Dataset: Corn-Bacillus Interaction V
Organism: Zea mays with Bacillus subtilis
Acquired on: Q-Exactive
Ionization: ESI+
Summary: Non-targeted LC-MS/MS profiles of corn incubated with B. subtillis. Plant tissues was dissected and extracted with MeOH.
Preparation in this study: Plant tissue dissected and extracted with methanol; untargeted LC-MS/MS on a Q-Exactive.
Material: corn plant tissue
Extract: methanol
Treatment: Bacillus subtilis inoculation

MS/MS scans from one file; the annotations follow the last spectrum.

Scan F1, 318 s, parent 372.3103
79.0550 : 33
81.0700 : 173 C6H9+
83.0856 : 46 C6H11+
88.0757 : 51
91.0552 : 36
93.0699 : 52 C7H9+
95.0855 : 182 C7H11+
97.1014 : 62 C7H13+
99.0814 : 34
105.0709 : 33
107.0854 : 51 C8H11+
109.1012 : 183 C8H13+
116.0706 : 1000
117.0744 : 74
119.0857 : 62 C9H11+
121.1011 : 64 C9H13+
123.1169 : 77 C9H15+
125.0961 : 64 C8H13O+
131.0869 : 33
133.1012 : 49 C10H13+
134.0811 : 118
135.1171 : 54 C10H15+
137.0963 : 92 C9H13O+
139.1133 : 33
151.1118 : 78 C10H15O+
159.1191 : 36
163.1117 : 60 C11H15O+
173.1192 : 42
229.1989 : 37
247.2062 : 65
257.1899 : 67
275.2000 : 316
279.2314 : 191 C18H31O2+ (loss of C3H11NO2)
293.2154 : 37
307.2261 : 223
354.3368 : 41
Scan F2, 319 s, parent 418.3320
79.0551 : 68 C6H7+
81.0700 : 170 C6H9+
83.0857 : 99 C6H11+
90.0558 : 43 C3H8NO2+
91.0542 : 55 C7H7+
93.0699 : 105 C7H9+
95.0855 : 226 C7H11+
97.1011 : 57 C7H13+
105.0698 : 364 C8H9+
106.0742 : 38
107.0853 : 64 C8H11+
109.1013 : 108 C8H13+
113.0010 : 45
119.0855 : 80 C9H11+
120.0818 : 40
121.1010 : 97 C9H13+
123.1181 : 41
133.1011 : 78 C10H13+
135.1168 : 49 C10H15+
137.0975 : 41
146.0981 : 37
164.1070 : 1000 C10H14NO+
165.1104 : 129
169.0262 : 98
262.2570 : 44
268.2669 : 43
280.2629 : 482 C18H34NO+
281.2666 : 127
298.2734 : 477 C18H36NO2+
299.2762 : 104
308.2939 : 96 C20H38NO+
321.2063 : 50
350.2413 : 53
350.2750 : 100
400.3288 : 39
418.3319 : 651 C26H44NO3+ precursor
Scan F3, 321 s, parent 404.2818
75.0266 : 253 C3H7S+
79.0548 : 19
81.0708 : 64 C6H9+
83.0864 : 38
86.0972 : 53 C5H12N+
89.0427 : 23
95.0856 : 78 C7H11+
97.1018 : 39
99.0813 : 19
102.0561 : 63
105.0705 : 20
107.0863 : 33
109.1015 : 68 C8H13+
119.0866 : 18
121.1020 : 17
125.0972 : 19
133.0661 : 44
137.0960 : 85 C9H13O+
148.0789 : 90 C6H14NOS+
149.0269 : 164 C5H9O3S+
166.0533 : 984 C5H12NO3S+
167.0565 : 72
169.0282 : 58
283.2654 : 18
284.2654 : 66
291.1997 : 41 C15H31O3S+
294.1362 : 41
294.2787 : 158 C19H36NO+
295.2840 : 21
340.2847 : 1000 C20H38NO3+ (loss of CH4OS)
341.2881 : 255
358.3171 : 21
363.2141 : 445
364.2181 : 82
386.2775 : 18
404.2859 : 42 C21H42NO4S+ precursor
Scan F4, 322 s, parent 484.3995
79.0543 : 39
81.0700 : 125 C6H9+
83.0856 : 57 C6H11+
90.0548 : 28
91.0541 : 29
93.0699 : 49 C7H9+
95.0855 : 146 C7H11+
97.0648 : 16
97.1011 : 42 C7H13+
105.0700 : 16
107.0855 : 30
109.1012 : 72 C8H13+
119.0855 : 34
121.1012 : 59 C9H13+
123.1168 : 37
133.1010 : 33
135.1167 : 24
139.1116 : 16
154.1224 : 26
186.1487 : 26
198.1487 : 195 C11H20NO2+
199.1525 : 22
228.1598 : 21
230.1750 : 1000 C12H24NO3+
231.1783 : 141
250.2529 : 45 C17H32N+
262.2528 : 41 C18H32N+
268.2632 : 25
280.2629 : 408 C18H34NO+
281.2662 : 87
298.2733 : 400 C18H36NO2+
299.2764 : 99
447.3458 : 17
466.3894 : 65 C28H52NO4+ (loss of H2O)
467.3900 : 23
484.3994 : 955 C28H54NO5+ precursor
Scan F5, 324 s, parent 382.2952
79.0543 : 26
81.0700 : 148 C6H9+
83.0856 : 59 C6H11+
85.1013 : 22
91.0543 : 22
93.0699 : 54 C7H9+
95.0855 : 159 C7H11+
97.1012 : 51 C7H13+
102.0550 : 401 C4H8NO2+
103.0584 : 22
105.0699 : 47 C8H9+
107.0855 : 58 C8H11+
109.1012 : 148 C8H13+
111.1170 : 25
119.0855 : 46 C9H11+
120.0655 : 1000 C4H10NO3+
121.0692 : 48
121.1012 : 66 C9H13+
123.1168 : 62 C9H15+
133.1012 : 58 C10H13+
135.1167 : 120 C10H15+
137.1327 : 25
147.1168 : 170 C11H15+
149.1325 : 64 C11H17+
161.1325 : 149 C12H17+
163.1479 : 32
175.1482 : 67 C13H19+
189.1637 : 37
201.1637 : 20
203.1796 : 28
215.1795 : 40
229.1948 : 18
243.2100 : 27
254.1386 : 32
273.2581 : 18
364.2856 : 26
Scan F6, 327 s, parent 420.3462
79.0546 : 36
81.0700 : 85 C6H9+
83.0857 : 62 C6H11+
85.1012 : 23
86.0602 : 30
86.0964 : 50 C5H12N+
90.0548 : 24
91.0541 : 23
93.0699 : 41 C7H9+
95.0856 : 118 C7H11+
97.1012 : 47 C7H13+
105.0699 : 368 C8H9+
106.0733 : 35
107.0855 : 37
109.1013 : 57 C8H13+
120.0808 : 45 C8H10N+
121.1011 : 48 C9H13+
123.1169 : 26
135.1169 : 23
144.0812 : 31
146.0963 : 36
146.1176 : 26
164.1071 : 1000 C10H14NO+
165.1105 : 117
252.2683 : 74 C17H34N+
254.2841 : 34
264.2683 : 87 C18H34N+
270.2787 : 125 C17H36NO+
271.2818 : 28
282.2786 : 704 C18H36NO+
283.2819 : 154
300.2889 : 729 C18H38NO2+
301.2925 : 185
384.3260 : 23
402.3362 : 49 C26H44NO2+ (loss of H2O)
420.3472 : 755 C26H46NO3+ precursor
Scan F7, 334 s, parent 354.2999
79.0543 : 175 C6H7+
81.0700 : 882 C6H9+
83.0856 : 295 C6H11+
91.0542 : 144 C7H7+
93.0699 : 318 C7H9+
95.0855 : 877 C7H11+
97.0648 : 101 C6H9O+
97.1011 : 296 C7H13+
105.0699 : 158 C8H9+
107.0855 : 302 C8H11+
109.1012 : 681 C8H13+
119.0855 : 190 C9H11+
121.1011 : 437 C9H13+
123.1168 : 406 C9H15+
125.0962 : 125 C8H13O+
133.1011 : 331 C10H13+
135.1167 : 305 C10H15+
137.1326 : 198 C10H17+
147.1168 : 258 C11H15+
149.1326 : 313 C11H17+
151.1118 : 244 C10H15O+
151.1481 : 139 C11H19+
161.1325 : 357 C12H17+
163.1481 : 298 C12H19+
165.1637 : 121 C12H21+
175.1481 : 217 C13H19+
189.1638 : 117 C14H21+
203.1276 : 140
245.2261 : 809 C18H29+
246.2296 : 111
263.2366 : 855 C18H31O+ (loss of C3H9NO2)
264.2399 : 124
277.2157 : 1000 C18H29O2+ (loss of C3H11NO)
278.2189 : 277
309.2416 : 233 C19H33O3+ (loss of C2H7N)
337.2729 : 504 C21H37O3+ (loss of NH3)
Scan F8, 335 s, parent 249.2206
79.0545 : 144 C6H7+
81.0338 : 181 C5H5O+
81.0700 : 356 C6H9+
83.0499 : 91 C5H7O+
83.0863 : 82 C6H11+
91.0549 : 78 C7H7+
93.0699 : 199 C7H9+
95.0491 : 274 C6H7O+
95.0855 : 267 C7H11+
97.0655 : 67 C6H9O+
97.1018 : 39 C7H13+
105.0710 : 84
107.0860 : 129 C8H11+
109.0662 : 81
109.1011 : 297 C8H13+
119.0867 : 114
120.0816 : 29
121.1027 : 81
123.0810 : 39 C8H11O+
123.1181 : 84
124.0870 : 143
125.0916 : 86
133.1027 : 109
135.1183 : 72
137.0962 : 204 C9H13O+
147.1186 : 78
149.1336 : 32
151.1117 : 343 C10H15O+ (loss of C7H14)
152.1164 : 32
153.1285 : 28
165.1294 : 113
175.1503 : 39
179.1449 : 38
193.1225 : 197
231.2138 : 105
249.2210 : 1000 C17H29O+ precursor
Scan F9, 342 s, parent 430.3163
79.0544 : 91 C6H7+
81.0700 : 595 C6H9+
83.0856 : 250 C6H11+
93.0699 : 215 C7H9+
95.0855 : 470 C7H11+
97.1012 : 188 C7H13+
101.0234 : 308 C4H5O3+
105.0710 : 79
107.0854 : 222 C8H11+
109.1012 : 334 C8H13+
111.0805 : 66 C7H11O+
111.1170 : 66 C8H15+
112.9997 : 161
119.0339 : 1000 C4H7O4+
119.0855 : 359 C9H11+
121.1012 : 333 C9H13+
123.1168 : 236 C9H15+
133.1012 : 122 C10H13+
135.0805 : 87 C9H11O+
135.1168 : 279 C10H15+
137.1326 : 79 C10H17+
145.1010 : 77 C11H13+
147.1169 : 90 C11H15+
149.1325 : 385 C11H17+
161.1325 : 118 C12H17+
163.1482 : 156 C12H19+
167.1431 : 101 C11H19O+
169.0260 : 281
175.1481 : 89 C13H19+
245.1745 : 179 C13H25O4+
245.2262 : 231
263.2366 : 583 C18H31O+
264.2399 : 155
363.2517 : 85 C22H35O4+ (loss of CH9NO2)
381.2637 : 639 C22H37O5+ (loss of CH7NO)
382.2676 : 191
Scan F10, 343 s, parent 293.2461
79.0545 : 97 C6H7+
81.0700 : 977 C6H9+
82.0734 : 64
83.0856 : 95 C6H11+
91.0542 : 86 C7H7+
93.0699 : 171 C7H9+
95.0855 : 1000 C7H11+
96.0889 : 67
97.1014 : 83 C7H13+
99.0813 : 54 C6H11O+
105.0709 : 66
107.0855 : 165 C8H11+
109.1012 : 450 C8H13+
119.0857 : 72 C9H11+
121.1012 : 156 C9H13+
123.1168 : 223 C9H15+
131.0856 : 106 C10H11+
133.1012 : 104 C10H13+
135.1171 : 142 C10H15+
137.1325 : 152 C10H17+
145.1030 : 79
147.1168 : 90 C11H15+
149.1326 : 92 C11H17+
151.1118 : 150 C10H15O+
151.1480 : 75 C11H19+
159.1169 : 100 C12H15+
161.1348 : 69
163.1115 : 76 C11H15O+
163.1504 : 68
173.1324 : 116
177.1273 : 77 C12H17O+
179.1453 : 66
187.1479 : 61
243.2109 : 80 C18H27+ (loss of CH6O2)
261.2217 : 83 C18H29O+ (loss of CH4O)
277.2153 : 127 C18H29O2+ (loss of CH4)
Scan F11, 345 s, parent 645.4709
75.0443 : 138 C3H7O2+
81.0700 : 76 C6H9+
85.0657 : 54 C5H9O+
89.0597 : 120
93.0700 : 61 C7H9+
95.0855 : 93 C7H11+
105.0710 : 36
107.0856 : 80 C8H11+
109.1011 : 72 C8H13+
119.0855 : 77 C9H11+
121.1013 : 68 C9H13+
125.0598 : 109 C7H9O2+
131.0856 : 44 C10H11+
133.1028 : 74
135.1168 : 48 C10H15+
145.1010 : 73 C11H13+
147.1168 : 41 C11H15+
149.0982 : 34
157.1015 : 51 C12H13+
159.1190 : 53
163.1118 : 215 C11H15O+
173.1346 : 50
175.1482 : 38 C13H19+
181.1222 : 314 C11H17O2+
197.1356 : 37
235.1339 : 34 C14H19O3+
283.1182 : 52 C14H19O6+
319.2229 : 42 C18H32NaO3+
349.2350 : 233 C19H34NaO4+
350.2393 : 59
353.2298 : 95 C18H34NaO5+
367.2456 : 524
368.2492 : 118
447.3449 : 43
627.4815 : 32
645.4699 : 1000 C37H66NaO7+ precursor
Scan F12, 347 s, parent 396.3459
79.0544 : 25 C6H7+
81.0700 : 131 C6H9+
83.0856 : 221 C6H11+
84.0889 : 29
86.0965 : 1000 C5H12N+
87.0997 : 63
93.0699 : 49 C7H9+
95.0855 : 135 C7H11+
97.1012 : 67 C7H13+
105.0699 : 40 C8H9+
107.0855 : 64 C8H11+
109.1012 : 119 C8H13+
111.1167 : 24 C8H15+
119.0855 : 36 C9H11+
121.1012 : 71 C9H13+
123.1167 : 54 C9H15+
132.1019 : 830 C6H14NO2+
133.1042 : 58
135.1168 : 101 C10H15+
137.1326 : 29 C10H17+
145.1011 : 28 C11H13+
147.1168 : 136 C11H15+
149.1325 : 67 C11H17+
159.1170 : 50 C12H15+
161.1325 : 117 C12H17+
163.1482 : 39 C12H19+
173.1326 : 31 C13H17+
175.1483 : 56 C13H19+
187.1482 : 27 C14H19+
189.1640 : 27 C14H21+
201.1639 : 35 C15H21+
203.1797 : 30 C15H23+
215.1800 : 30 C16H23+
255.2104 : 26
297.2570 : 26
350.3419 : 25 C23H44NO+ (loss of CH2O2)
Scan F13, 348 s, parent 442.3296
81.0700 : 373 C6H9+
83.0857 : 93 C6H11+
93.0699 : 190 C7H9+
95.0855 : 484 C7H11+
97.1012 : 92 C7H13+
105.0700 : 110 C8H9+
107.0856 : 332 C8H11+
109.1012 : 547 C8H13+
119.0856 : 165 C9H11+
120.0808 : 1000 C8H10N+
121.0843 : 99
121.1011 : 270 C9H13+
123.1168 : 242 C9H15+
125.0236 : 84 C6H5O3+
127.1118 : 117 C8H15O+
133.1011 : 183 C10H13+
135.1168 : 321 C10H15+
137.1325 : 112 C10H17+
145.1012 : 91 C11H13+
147.1169 : 173 C11H15+
149.1325 : 245 C11H17+
159.1169 : 112 C12H15+
161.1324 : 140 C12H17+
163.1482 : 136 C12H19+
165.0911 : 125 C10H13O2+
167.0339 : 395
175.1482 : 110 C13H19+
177.1637 : 113 C13H21+
180.1019 : 619 C10H14NO2+
181.1056 : 92
187.1482 : 97 C14H19+
189.1637 : 105 C14H21+
191.1796 : 159 C14H23+
203.1795 : 115 C15H23+
217.1951 : 99 C16H25+
425.3785 : 165
Scan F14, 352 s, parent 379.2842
79.0545 : 48 C6H7+
81.0700 : 112 C6H9+
83.0863 : 27
85.0650 : 149 C5H9O+
85.1018 : 32
89.0604 : 63
91.0551 : 32
93.0699 : 120 C7H9+
95.0855 : 119 C7H11+
97.0658 : 92 C6H9O+
105.0709 : 28
107.0855 : 133 C8H11+
109.1023 : 72
118.0874 : 34
121.1024 : 66
133.1028 : 31
135.1168 : 363 C10H15+
145.1030 : 75
151.0979 : 31
153.1272 : 220 C10H17O+
159.1187 : 29
163.1136 : 83
167.1449 : 63
179.1454 : 127
193.1223 : 590 C12H17O2+
194.1282 : 99
205.1619 : 108
231.1588 : 358 C12H23O4+
263.1740 : 52
263.2002 : 1000 C17H27O2+
264.2035 : 176
319.2633 : 139 C21H35O2+ (loss of C2H4O2)
347.2194 : 29
347.2580 : 666 C22H35O3+ (loss of CH4O)
348.2671 : 169 C22H36O3+•
379.2852 : 139 C23H39O4+ precursor
Scan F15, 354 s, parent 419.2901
81.0700 : 299 C6H9+
91.0542 : 156 C7H7+
93.0699 : 536 C7H9+
95.0855 : 407 C7H11+
105.0699 : 542 C8H9+
107.0855 : 533 C8H11+
109.0648 : 600 C7H9O+
109.1012 : 266 C8H13+
119.0856 : 1000 C9H11+
120.0809 : 483 C8H10N+
121.1011 : 324 C9H13+
131.0854 : 511 C10H11+
133.1012 : 560 C10H13+
135.0804 : 230 C9H11O+
135.1169 : 246 C10H15+
143.0857 : 309 C11H11+
145.1012 : 778 C11H13+
147.0806 : 146 C10H11O+
147.1169 : 295 C11H15+
157.1013 : 566 C12H13+
159.1170 : 512 C12H15+
165.0910 : 343 C10H13O2+
169.1011 : 196 C13H13+
171.1169 : 376 C13H15+
173.1326 : 414 C13H17+
175.1483 : 276 C13H19+
180.1026 : 274 C10H14NO2+
183.1168 : 287 C14H15+
185.1326 : 189 C14H17+
187.1480 : 315 C14H19+
195.1168 : 216 C15H15+
197.1322 : 205 C15H17+
199.1481 : 191 C15H19+
201.1640 : 135 C15H21+
209.1323 : 294 C16H17+
221.1358 : 149
Scan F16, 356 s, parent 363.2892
81.0700 : 51 C6H9+
83.0856 : 19
93.0699 : 26 C7H9+
95.0855 : 53 C7H11+
97.0648 : 12
99.0804 : 23
105.0699 : 16
107.0855 : 32 C8H11+
109.0647 : 46 C7H9O+
109.1012 : 28 C8H13+
111.0805 : 15
119.0854 : 32 C9H11+
121.1011 : 29 C9H13+
123.0803 : 224 C8H11O+
123.1166 : 20
124.0837 : 20
133.1011 : 28 C10H13+
135.1166 : 16
137.0960 : 24
147.1167 : 29 C11H15+
149.1324 : 27 C11H17+
159.1169 : 13
161.1323 : 17
165.1273 : 19
167.1431 : 22
179.1429 : 614 C12H19O+
180.1463 : 96
193.1587 : 21
275.2000 : 17
289.2520 : 19
303.2673 : 12
307.2259 : 92 C19H31O3+ (loss of C4H8)
308.2288 : 24
331.2625 : 85 C22H35O2+ (loss of CH4O)
332.2653 : 24
363.2893 : 1000 C23H39O3+ precursor
Scan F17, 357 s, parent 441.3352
79.0544 : 42 C6H7+
81.0700 : 596 C6H9+
82.0733 : 44
83.0856 : 56 C6H11+
93.0699 : 104 C7H9+
95.0855 : 317 C7H11+
97.1012 : 45 C7H13+
107.0856 : 116 C8H11+
109.1012 : 239 C8H13+
119.0854 : 48 C9H11+
121.1011 : 126 C9H13+
123.1167 : 168 C9H15+
133.1013 : 37
135.1168 : 132 C10H15+
137.0961 : 32
137.1324 : 119 C10H17+
147.1169 : 46 C11H15+
149.0961 : 75 C10H13O+
149.1325 : 207 C11H17+
161.1326 : 34
163.1479 : 53 C12H19+
165.0910 : 1000 C10H13O2+
166.0944 : 121
177.0909 : 64 C11H13O2+
177.1636 : 35
179.1068 : 43 C11H15O2+
189.0913 : 35
191.1064 : 80 C12H15O2+
203.1066 : 52 C13H15O2+
205.1224 : 198 C13H17O2+
205.1949 : 45 C15H25+
217.1225 : 39
219.1380 : 33
231.1380 : 96 C15H19O2+
273.1846 : 42 C18H25O2+
423.3253 : 47 C29H43O2+ (loss of H2O)
Scan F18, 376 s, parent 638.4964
79.0551 : 103 C6H7+
81.0700 : 298 C6H9+
83.0865 : 96 C6H11+
93.0709 : 143
95.0854 : 300 C7H11+
97.1011 : 192 C7H13+
99.0813 : 91 C6H11O+
105.0708 : 107 C8H9+
107.0856 : 206 C8H11+
109.1013 : 295 C8H13+
119.0870 : 99
121.1013 : 211 C9H13+
123.0817 : 111
123.1179 : 87
125.0962 : 372 C8H13O+
133.1029 : 99
135.1181 : 113
137.0977 : 108
139.1137 : 104
147.1185 : 100
151.1119 : 152 C10H15O+
153.0910 : 165 C9H13O2+
189.1146 : 99
203.1275 : 144 C10H19O4+
273.1849 : 155 C18H25O2+
291.1949 : 676 C18H27O3+
292.1986 : 135
293.2144 : 122 C21H27N+•
307.2310 : 194 C22H29N+•
309.2054 : 1000 C18H29O4+
310.2090 : 218
323.2213 : 153 C19H31O4+
341.2321 : 589 C19H33O5+
342.2368 : 141
447.3544 : 81
599.4274 : 425

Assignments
F1 (372.3103): Ion formula C21H42NO4+; adduct and structure open.
F2 (418.3320): Ion formula C26H44NO3+; adduct and structure open. (p = 0.99)
F3 (404.2818): C21H42NO4S+; most likely C21H41NO4S as [M+H]+. No structure assigned.
Possible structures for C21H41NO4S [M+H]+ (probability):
2-(hexadecanoylamino)-4-methylsulfinylbutanoic acid, CCCCCCCCCCCCCCCC(=O)NC(CCS(C)=O)C(=O)O (in silico), p=0.14
none of these, p=0.86
F4 (484.3995): Ion formula probably C28H54NO5+. (p = 0.78)
F5 (382.2952): Ion formula C22H40NO4+; adduct and structure open. (p = 1.00)
F6 (420.3462): C26H46NO3+; most likely C26H45NO3 as [M+H]+. No structure assigned.
F7 (354.2999): Ion formula C21H40NO3+; adduct and structure open.
F8 (249.2206): Ion formula C17H29O+; adduct and structure open. (p = 0.98)
F9 (430.3163): C23H44NO6+; most likely C23H40O6 as [M+NH4]+. No structure assigned. Likely class: Fatty Acyls.
Possible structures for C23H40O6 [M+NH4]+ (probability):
COC(=O)CCCCCCCC=CCCCCCCCCOC(=O)CCC(=O)O (in silico), p=0.12
CCCCCC(OC(=O)CCCC(=O)O)C(O)CC=CCCCCCCCC=O, p=0.05
none of these, p=0.83
F10 (293.2461): Ion formula C19H33O2+; adduct and structure open. Likely class: Fatty Acyls. (p = 1.00)
F11 (645.4709): C37H66NaO7+; most likely C37H66O7 as [M+Na]+. No structure assigned.
F12 (396.3459): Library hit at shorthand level: FA 18:1 amide of leucine | C24H45NO3 | [M+H]+.
F13 (442.3296): C28H44NO3+; most likely C28H43NO3 as [M+H]+. No structure assigned. (p = 0.92)
F14 (379.2842): C23H39O4+; most likely C23H38O4 as [M+H]+. No structure assigned.
F15 (419.2901): Formula only (level 4): C24H38N2O4, [M+H]+.
F16 (363.2892): Ion formula C23H39O3+; adduct and structure open. (p = 0.96)
F17 (441.3352): C29H45O3+; most likely C29H44O3 as [M+H]+. No structure assigned. Likely class: Prenol lipids.
Possible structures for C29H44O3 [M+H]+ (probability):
Vatiquinone, CC(C)=CCCC(C)=CCCC(C)=CCCC(C)(O)CCC1=C(C)C(=O)C(C)=C(C)C1=O, p=0.41
13'-hydroxy-alpha-tocotrienol, CC(=CCCC(C)=CCCC(C)=CCCC1(C)CCc2c(C)c(O)c(C)c(C)c2O1)CO, p=0.13
CC(C)=CCCC(C)=CCCC(C)=CCCC1(C)CCc2c(CO)c(O)c(C)c(C)c2O1, p=0.06
none of these, p=0.40
F18 (638.4964): C37H68NO7+; most likely C37H64O7 as [M+NH4]+. No structure assigned.
